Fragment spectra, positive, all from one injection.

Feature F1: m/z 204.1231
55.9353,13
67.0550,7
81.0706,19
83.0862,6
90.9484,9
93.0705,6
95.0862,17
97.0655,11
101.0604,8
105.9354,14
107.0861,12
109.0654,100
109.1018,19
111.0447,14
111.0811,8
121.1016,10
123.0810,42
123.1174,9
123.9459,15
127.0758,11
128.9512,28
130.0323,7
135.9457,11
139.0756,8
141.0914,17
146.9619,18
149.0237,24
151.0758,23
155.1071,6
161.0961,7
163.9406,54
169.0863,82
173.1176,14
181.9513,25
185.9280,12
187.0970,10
Composition C9H18NO4+; not identified further. Confidence 0.96. Elutes at 438 s.
Peaks:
- 67.0550 C5H7+
- 81.0706 C6H9+
- 83.0862 C6H11+
- 93.0705 C7H9+
- 95.0862 C7H11+
- 97.0655 C6H9O+
- 101.0604 C5H9O2+
- 107.0861 C8H11+ loss of CH7NO4
- 109.0654 C7H9O+ loss of C2H9NO3
- 109.1018 C8H13+ loss of CH5NO4
- 111.0447 C6H7O2+ loss of C3H11NO2
- 111.0811 C7H11O+ loss of C2H7NO3
- 123.0810 C8H11O+ loss of CH7NO3
- 127.0758 C7H11O2+ loss of C2H7NO2
- 139.0756 C8H11O2+ loss of CH7NO2
- 141.0914 C8H13O2+ loss of CH5NO2
- 151.0758 C9H11O2+ loss of 2 H2O + NH3
- 169.0863 C9H13O3+ loss of H2O + NH3
- 187.0970 C9H15O4+ loss of NH3

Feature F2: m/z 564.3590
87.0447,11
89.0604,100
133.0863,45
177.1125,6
[M+NH4]+ of C24H50O13. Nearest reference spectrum dodecaethylene glycol, OCCOCCOCCOCCOCCOCCOCCOCCOCCOCCOCCOCCO; the fit is partial, so an isomer is as likely. Elutes at 451 s.
Peaks:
- 87.0447 C4H7O2+
- 89.0604 C4H9O2+
- 133.0863 C6H13O3+
- 177.1125 C8H17O4+

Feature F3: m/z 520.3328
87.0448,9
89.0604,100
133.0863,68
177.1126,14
C22H46O12, seen as [M+NH4]+. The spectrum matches undecaethylene glycol, OCCOCCOCCOCCOCCOCCOCCOCCOCCOCCOCCO (MSI level 2). Elutes at 444 s.
Peaks:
- 87.0448 C4H7O2+
- 89.0604 C4H9O2+ (piece *CCOCCO)
- 133.0863 C6H13O3+ (piece *CCOCCOCCO)
- 177.1126 C8H17O4+ (piece *CCOCCOCCOCCO)

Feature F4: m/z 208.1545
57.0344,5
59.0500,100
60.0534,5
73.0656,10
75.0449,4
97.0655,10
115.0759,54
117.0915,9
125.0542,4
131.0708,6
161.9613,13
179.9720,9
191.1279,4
C9H22NO4+; most likely C9H18O4 as [M+NH4]+. No structure assigned. Confidence 0.93. Elutes at 452 s.
Peaks:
- 57.0344 C3H5O+
- 59.0500 C3H7O+
- 73.0656 C4H9O+
- 75.0449 C3H7O2+
- 97.0655 C6H9O+
- 115.0759 C6H11O2+ loss of C3H11NO2
- 117.0915 C6H13O2+ loss of C3H9NO2
- 131.0708 C6H11O3+ loss of C3H11NO
- 191.1279 C9H19O4+ loss of NH3

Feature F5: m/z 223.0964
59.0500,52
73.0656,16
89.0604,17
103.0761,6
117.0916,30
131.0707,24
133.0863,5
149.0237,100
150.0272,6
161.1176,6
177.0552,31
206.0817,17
Composition C12H15O4+; not identified further. Confidence 1.00. Elutes at 451 s.
Peaks:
- 59.0500 C3H7O+
- 73.0656 C4H9O+
- 89.0604 C4H9O2+
- 103.0761 C5H11O2+
- 131.0707 C6H11O3+ loss of C6H4O
- 149.0237 C8H5O3+ loss of C4H10O
- 177.0552 C10H9O3+ loss of C2H6O

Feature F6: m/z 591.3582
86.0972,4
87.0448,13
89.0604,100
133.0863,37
Level 3: C26H54O14 | [M+H]+ | HO-PEG13-OH or isomer | OCCOCCOCCOCCOCCOCCOCCOCCOCCOCCOCCOCCOCCO. Elutes at 461 s.
Peaks:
- 87.0448 C4H7O2+
- 89.0604 C4H9O2+
- 133.0863 C6H13O3+

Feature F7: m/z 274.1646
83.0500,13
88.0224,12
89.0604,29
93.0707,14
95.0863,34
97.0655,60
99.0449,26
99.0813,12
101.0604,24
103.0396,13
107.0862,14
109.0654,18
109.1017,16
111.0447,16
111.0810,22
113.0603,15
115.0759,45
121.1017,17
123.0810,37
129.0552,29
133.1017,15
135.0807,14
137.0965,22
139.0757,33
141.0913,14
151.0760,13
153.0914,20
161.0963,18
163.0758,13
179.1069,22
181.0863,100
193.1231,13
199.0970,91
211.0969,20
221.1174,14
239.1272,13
C13H24NO5+; most likely C13H20O5 as [M+NH4]+. No structure assigned. Confidence 0.94. Elutes at 463 s.
Peaks:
- 83.0500 C5H7O+
- 89.0604 C4H9O2+
- 93.0707 C7H9+
- 95.0863 C7H11+
- 97.0655 C6H9O+
- 99.0449 C5H7O2+
- 99.0813 C6H11O+
- 101.0604 C5H9O2+
- 103.0396 C4H7O3+
- 107.0862 C8H11+
- 109.0654 C7H9O+
- 109.1017 C8H13+
- 111.0447 C6H7O2+
- 111.0810 C7H11O+
- 113.0603 C6H9O2+
- 115.0759 C6H11O2+
- 121.1017 C9H13+
- 123.0810 C8H11O+
- 129.0552 C6H9O3+
- 133.1017 C10H13+
- 135.0807 C9H11O+
- 137.0965 C9H13O+
- 139.0757 C8H11O2+
- 141.0913 C8H13O2+
- 153.0914 C9H13O2+
- 161.0963 C11H13O+
- 163.0758 C10H11O2+
- 179.1069 C11H15O2+ loss of C2H9NO3
- 181.0863 C10H13O3+ loss of C3H11NO2
- 193.1231 C12H17O2+ loss of CH7NO3
- 199.0970 C10H15O4+ loss of C3H9NO
- 211.0969 C11H15O4+ loss of C2H9NO
- 221.1174 C13H17O3+ loss of 2 H2O + NH3

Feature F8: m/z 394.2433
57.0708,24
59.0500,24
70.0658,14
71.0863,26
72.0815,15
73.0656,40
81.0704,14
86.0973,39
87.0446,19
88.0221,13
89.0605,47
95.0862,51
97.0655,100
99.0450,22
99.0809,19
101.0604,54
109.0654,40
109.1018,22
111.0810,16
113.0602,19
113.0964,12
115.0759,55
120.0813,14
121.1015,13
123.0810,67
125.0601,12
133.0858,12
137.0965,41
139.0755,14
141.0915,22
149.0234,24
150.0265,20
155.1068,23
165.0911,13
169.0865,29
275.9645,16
Composition C18H36NO8+; not identified further. Confidence 0.99. Elutes at 461 s.
Peaks:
- 57.0708 C4H9+
- 59.0500 C3H7O+
- 71.0863 C5H11+
- 73.0656 C4H9O+
- 81.0704 C6H9+
- 87.0446 C4H7O2+
- 89.0605 C4H9O2+
- 95.0862 C7H11+
- 97.0655 C6H9O+
- 99.0450 C5H7O2+
- 99.0809 C6H11O+
- 101.0604 C5H9O2+
- 109.0654 C7H9O+
- 109.1018 C8H13+
- 111.0810 C7H11O+
- 113.0602 C6H9O2+
- 113.0964 C7H13O+
- 115.0759 C6H11O2+
- 121.1015 C9H13+
- 123.0810 C8H11O+
- 125.0601 C7H9O2+
- 133.0858 C6H13O3+
- 137.0965 C9H13O+
- 139.0755 C8H11O2+
- 141.0915 C8H13O2+
- 149.0234 C8H5O3+
- 155.1068 C9H15O2+
- 165.0911 C10H13O2+
- 169.0865 C9H13O3+

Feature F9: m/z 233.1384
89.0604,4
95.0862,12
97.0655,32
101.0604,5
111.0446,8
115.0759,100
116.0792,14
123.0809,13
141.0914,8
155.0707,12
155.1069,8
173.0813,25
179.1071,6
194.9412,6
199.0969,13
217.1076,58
C11H21O5+; most likely C11H20O5 as [M+H]+. No structure assigned. Confidence 0.94. Elutes at 445 s.
Peaks:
- 89.0604 C4H9O2+
- 95.0862 C7H11+
- 97.0655 C6H9O+
- 101.0604 C5H9O2+
- 111.0446 C6H7O2+
- 115.0759 C6H11O2+
- 123.0809 C8H11O+
- 141.0914 C8H13O2+ loss of C3H8O3
- 155.0707 C8H11O3+ loss of C3H10O2
- 155.1069 C9H15O2+ loss of C2H6O3
- 173.0813 C8H13O4+ loss of C3H8O
- 179.1071 C11H15O2+ loss of 3 H2O
- 199.0969 C10H15O4+ loss of CH6O
- 217.1076 C10H17O5+ loss of CH4

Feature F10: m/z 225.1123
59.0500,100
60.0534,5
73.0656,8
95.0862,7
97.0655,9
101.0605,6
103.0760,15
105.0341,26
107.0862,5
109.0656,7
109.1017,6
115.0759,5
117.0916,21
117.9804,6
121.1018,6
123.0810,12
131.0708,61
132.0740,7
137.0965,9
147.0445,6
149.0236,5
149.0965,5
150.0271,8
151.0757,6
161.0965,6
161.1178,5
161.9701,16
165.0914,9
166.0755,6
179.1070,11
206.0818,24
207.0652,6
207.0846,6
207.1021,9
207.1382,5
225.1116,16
Composition C12H17O4+; not identified further. Confidence 0.99. Elutes at 458 s.
Peaks:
- 59.0500 C3H7O+
- 73.0656 C4H9O+
- 95.0862 C7H11+
- 97.0655 C6H9O+
- 101.0605 C5H9O2+
- 103.0760 C5H11O2+
- 105.0341 C7H5O+
- 107.0862 C8H11+
- 109.0656 C7H9O+
- 109.1017 C8H13+
- 115.0759 C6H11O2+
- 117.0916 C6H13O2+
- 121.1018 C9H13+
- 123.0810 C8H11O+
- 131.0708 C6H11O3+ loss of C6H6O
- 137.0965 C9H13O+ loss of C3H4O3
- 147.0445 C9H7O2+ loss of C3H10O2
- 149.0965 C10H13O+ loss of C2H4O3
- 151.0757 C9H11O2+ loss of C3H6O2
- 161.0965 C11H13O+ loss of CH2O2 + H2O
- 165.0914 C10H13O2+ loss of C2H4O2
- 179.1070 C11H15O2+ loss of CH2O2
- 207.1021 C12H15O3+ loss of H2O
- 225.1116 precursor

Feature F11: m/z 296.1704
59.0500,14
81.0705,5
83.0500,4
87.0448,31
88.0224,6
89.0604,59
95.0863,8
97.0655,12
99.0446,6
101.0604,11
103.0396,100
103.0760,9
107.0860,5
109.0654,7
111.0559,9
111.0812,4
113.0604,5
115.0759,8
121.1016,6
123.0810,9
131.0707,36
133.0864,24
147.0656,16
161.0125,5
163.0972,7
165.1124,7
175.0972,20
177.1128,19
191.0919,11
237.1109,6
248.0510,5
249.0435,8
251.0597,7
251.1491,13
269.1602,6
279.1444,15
C12H26NO7+; most likely C12H22O7 as [M+NH4]+. No structure assigned. Confidence 0.93. Elutes at 454 s.
Peaks:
- 59.0500 C3H7O+
- 81.0705 C6H9+
- 83.0500 C5H7O+
- 87.0448 C4H7O2+
- 89.0604 C4H9O2+
- 95.0863 C7H11+
- 97.0655 C6H9O+
- 99.0446 C5H7O2+
- 101.0604 C5H9O2+
- 103.0396 C4H7O3+
- 103.0760 C5H11O2+
- 107.0860 C8H11+
- 109.0654 C7H9O+
- 111.0812 C7H11O+
- 113.0604 C6H9O2+
- 115.0759 C6H11O2+
- 121.1016 C9H13+
- 123.0810 C8H11O+
- 131.0707 C6H11O3+
- 133.0864 C6H13O3+
- 147.0656 C6H11O4+
- 163.0972 C7H15O4+
- 165.1124 C7H17O4+
- 175.0972 C8H15O4+
- 177.1128 C8H17O4+
- 191.0919 C8H15O5+
- 269.1602 C11H25O7+ loss of HCN
- 279.1444 C12H23O7+ loss of NH3
Chance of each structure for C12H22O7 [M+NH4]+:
- 1,4,7,10,13,16-hexaoxacyclooctadecan-2-one, O=C1COCCOCCOCCOCCOCCO1 0.49
- none of these 0.51

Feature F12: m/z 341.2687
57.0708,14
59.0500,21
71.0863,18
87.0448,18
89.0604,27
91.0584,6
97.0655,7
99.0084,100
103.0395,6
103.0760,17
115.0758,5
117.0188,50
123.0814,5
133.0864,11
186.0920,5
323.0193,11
C20H37O4+; most likely C20H36O4 as [M+H]+. No structure assigned. Confidence 0.98. Elutes at 447 s.
Peaks:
- 57.0708 C4H9+
- 59.0500 C3H7O+
- 71.0863 C5H11+
- 87.0448 C4H7O2+
- 97.0655 C6H9O+
- 99.0084 C4H3O3+
- 103.0395 C4H7O3+
- 103.0760 C5H11O2+
- 115.0758 C6H11O2+
- 117.0188 C4H5O4+
- 123.0814 C8H11O+

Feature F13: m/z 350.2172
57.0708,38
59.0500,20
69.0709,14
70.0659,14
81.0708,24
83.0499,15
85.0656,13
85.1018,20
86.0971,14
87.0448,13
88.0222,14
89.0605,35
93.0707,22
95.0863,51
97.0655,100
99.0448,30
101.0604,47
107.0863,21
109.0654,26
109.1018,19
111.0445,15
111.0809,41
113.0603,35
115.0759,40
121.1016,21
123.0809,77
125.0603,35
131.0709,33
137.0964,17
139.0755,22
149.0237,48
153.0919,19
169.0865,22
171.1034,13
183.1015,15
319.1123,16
C16H32NO7+; most likely C16H28O7 as [M+NH4]+. No structure assigned. Confidence 0.91. Elutes at 455 s.
Peaks:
- 57.0708 C4H9+
- 59.0500 C3H7O+
- 69.0709 C5H9+
- 81.0708 C6H9+
- 83.0499 C5H7O+
- 85.0656 C5H9O+
- 85.1018 C6H13+
- 87.0448 C4H7O2+
- 89.0605 C4H9O2+
- 93.0707 C7H9+
- 95.0863 C7H11+
- 97.0655 C6H9O+
- 99.0448 C5H7O2+
- 101.0604 C5H9O2+
- 107.0863 C8H11+
- 109.0654 C7H9O+
- 109.1018 C8H13+
- 111.0445 C6H7O2+
- 111.0809 C7H11O+
- 113.0603 C6H9O2+
- 115.0759 C6H11O2+
- 121.1016 C9H13+
- 123.0809 C8H11O+
- 125.0603 C7H9O2+
- 131.0709 C6H11O3+
- 137.0964 C9H13O+
- 139.0755 C8H11O2+
- 149.0237 C8H5O3+
- 153.0919 C9H13O2+
- 169.0865 C9H13O3+
- 183.1015 C10H15O3+

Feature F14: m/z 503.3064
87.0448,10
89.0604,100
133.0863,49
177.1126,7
[M+H]+ of undecaethylene glycol (C22H46O12); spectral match. OCCOCCOCCOCCOCCOCCOCCOCCOCCOCCOCCO. Elutes at 444 s.
Peaks:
- 87.0448 C4H7O2+
- 89.0604 C4H9O2+ (piece *CCOCCO)
- 133.0863 C6H13O3+ (piece *CCOCCOCCO)
- 177.1126 C8H17O4+ (piece *CCOCCOCCOCCO)

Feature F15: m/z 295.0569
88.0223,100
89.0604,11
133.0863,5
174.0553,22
C13H15N2O2S2+; most likely C13H14N2O2S2 as [M+H]+. No structure assigned. Confidence 0.91. Elutes at 468 s.
Peaks:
- 88.0223 C3H6NS+
- 174.0553 C10H8NO2+

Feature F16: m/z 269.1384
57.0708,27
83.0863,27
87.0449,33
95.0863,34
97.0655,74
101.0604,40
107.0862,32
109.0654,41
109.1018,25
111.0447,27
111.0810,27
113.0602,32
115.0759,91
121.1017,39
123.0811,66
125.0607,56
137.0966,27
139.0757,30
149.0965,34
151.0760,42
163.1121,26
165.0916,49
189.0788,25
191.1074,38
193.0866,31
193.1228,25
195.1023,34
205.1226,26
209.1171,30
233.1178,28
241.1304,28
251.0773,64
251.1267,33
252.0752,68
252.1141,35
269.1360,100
C14H21O5+; most likely C14H20O5 as [M+H]+. No structure assigned. Confidence 0.92. Elutes at 463 s.
Peaks:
- 57.0708 C4H9+
- 83.0863 C6H11+
- 87.0449 C4H7O2+
- 95.0863 C7H11+
- 97.0655 C6H9O+
- 101.0604 C5H9O2+
- 107.0862 C8H11+
- 109.0654 C7H9O+
- 109.1018 C8H13+
- 111.0447 C6H7O2+
- 111.0810 C7H11O+
- 113.0602 C6H9O2+
- 115.0759 C6H11O2+
- 121.1017 C9H13+
- 123.0811 C8H11O+
- 125.0607 C7H9O2+
- 137.0966 C9H13O+
- 139.0757 C8H11O2+
- 149.0965 C10H13O+
- 151.0760 C9H11O2+
- 163.1121 C11H15O+
- 165.0916 C10H13O2+
- 191.1074 C12H15O2+ loss of C2H6O3
- 193.0866 C11H13O3+ loss of C3H8O2
- 193.1228 C12H17O2+ loss of C2H4O3
- 195.1023 C11H15O3+ loss of C3H6O2
- 205.1226 C13H17O2+ loss of CH2O2 + H2O
- 233.1178 C14H17O3+ loss of 2 H2O

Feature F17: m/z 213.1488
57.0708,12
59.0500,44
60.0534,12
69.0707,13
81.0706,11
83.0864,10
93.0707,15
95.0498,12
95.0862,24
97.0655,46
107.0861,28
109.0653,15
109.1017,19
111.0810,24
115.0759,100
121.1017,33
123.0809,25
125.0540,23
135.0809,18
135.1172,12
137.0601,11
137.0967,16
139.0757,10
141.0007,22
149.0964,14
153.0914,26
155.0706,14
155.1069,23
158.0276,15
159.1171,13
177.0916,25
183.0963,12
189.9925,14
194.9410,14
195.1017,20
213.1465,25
C12H21O3+; most likely C12H20O3 as [M+H]+. No structure assigned. Confidence 0.95. Elutes at 443 s.
Peaks:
- 57.0708 C4H9+
- 59.0500 C3H7O+
- 69.0707 C5H9+
- 81.0706 C6H9+
- 83.0864 C6H11+
- 93.0707 C7H9+
- 95.0498 C6H7O+
- 95.0862 C7H11+
- 97.0655 C6H9O+
- 107.0861 C8H11+
- 109.0653 C7H9O+
- 109.1017 C8H13+
- 111.0810 C7H11O+
- 115.0759 C6H11O2+ loss of C6H10O
- 121.1017 C9H13+ loss of C3H8O3
- 123.0809 C8H11O+ loss of C4H10O2
- 135.0809 C9H11O+ loss of C3H10O2
- 135.1172 C10H15+ loss of C2H6O3
- 137.0967 C9H13O+ loss of C3H8O2
- 139.0757 C8H11O2+ loss of C4H10O
- 149.0964 C10H13O+ loss of C2H8O2
- 153.0914 C9H13O2+ loss of C3H8O
- 155.0706 C8H11O3+ loss of C4H10
- 155.1069 C9H15O2+ loss of C3H6O
- 159.1171 C12H15+ loss of 3 H2O

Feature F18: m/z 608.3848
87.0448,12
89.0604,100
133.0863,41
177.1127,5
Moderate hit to HO-PEG13-OH, OCCOCCOCCOCCOCCOCCOCCOCCOCCOCCOCCOCCOCCO; C26H54O14 as [M+NH4]+. The formula is firmer than the structure. Elutes at 460 s.
Peaks:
- 87.0448 C4H7O2+
- 89.0604 C4H9O2+
- 133.0863 C6H13O3+
- 177.1127 C8H17O4+

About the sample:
Source given for the study: environmental samples
Run details: method: amino acid targeted analysis; material: fracking fluid
Data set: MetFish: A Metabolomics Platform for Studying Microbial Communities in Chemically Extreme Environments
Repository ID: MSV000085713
